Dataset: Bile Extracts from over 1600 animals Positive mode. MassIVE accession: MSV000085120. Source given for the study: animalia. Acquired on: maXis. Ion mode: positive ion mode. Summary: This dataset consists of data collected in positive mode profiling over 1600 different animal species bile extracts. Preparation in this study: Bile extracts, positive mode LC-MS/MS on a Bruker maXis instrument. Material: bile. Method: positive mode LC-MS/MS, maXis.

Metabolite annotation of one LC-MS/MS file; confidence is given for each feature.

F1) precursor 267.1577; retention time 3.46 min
data = [(209.1173,100,"C12H17O3+ (loss of C3H6O)"),(125.0605,45,"C7H9O2+"),(149.0957,32,"C10H13O+"),(191.1054,30,"C12H15O2+ (loss of C3H8O2)"),(207.1417,29),(265.1375,26),(189.1290,25,"C13H17O+ (loss of C2H6O3)"),(249.1456,25),(97.0673,25),(163.1123,23,"C11H15O+"),(123.0797,22,"C8H11O+"),(210.1211,22),(173.0959,22,"C12H13O+ (loss of C3H10O3)"),(145.0967,21),(105.0712,20,"C8H9+"),(147.1199,19),(131.0823,19),(133.1001,18,"C10H13+")]
Call: Composition C15H23O4+; not identified further. (p = 0.99)

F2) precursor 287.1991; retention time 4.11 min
data = [(229.1589,100,"C16H21O+ (loss of C3H6O)"),(287.1992,91,"C19H27O2+ precursor"),(147.0812,61,"C10H11O+"),(269.1901,55,"C19H25O+ (loss of H2O)"),(187.1125,49,"C13H15O+"),(243.1769,45),(161.0964,39,"C11H13O+"),(211.1472,39,"C16H19+ (loss of C3H8O2)"),(159.0806,30,"C11H11O+"),(145.1009,28,"C11H13+"),(175.1472,27,"C13H19+"),(251.1778,27,"C19H23+ (loss of 2 H2O)"),(175.1150,27),(157.1025,24,"C12H13+"),(149.1315,23,"C11H17+"),(159.1178,21,"C12H15+"),(131.0820,19),(209.1316,18,"C16H17+ (loss of C3H10O2)")]
Call: Composition C19H27O2+; not identified further. (p = 0.99)

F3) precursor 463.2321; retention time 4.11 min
data = [(287.2001,100,"C19H27O2+"),(269.1871,30,"C19H25O+"),(229.1588,26,"C16H21O+"),(288.2023,16),(251.1772,11,"C19H23+"),(205.1182,9),(211.1471,9,"C16H19+"),(243.1738,8,"C17H23O+"),(161.0961,6,"C11H13O+"),(270.1936,6),(175.1463,5,"C13H19+"),(187.1098,5,"C13H15O+"),(159.1167,5,"C12H15+"),(195.1176,4,"C15H15+"),(230.1640,4),(171.1179,4),(149.1336,4),(147.0840,4)]
Call: Best ion formula, uncertain: C25H35O8+. (p = 0.86).
Candidates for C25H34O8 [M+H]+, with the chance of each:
- 6-dehydrotestosterone 17-glucosiduronic acid, CC12CCC(=O)C=C1C=CC1C2CCC2(C)C(OC3OC(C(=O)O)C(O)C(O)C3O)CCC12 7%
- CC12CCC3C(CC=C4C=C(OC5OC(C(=O)O)C(O)C(O)C5O)CCC43C)C1CCC2=O 6%
- something else 87%
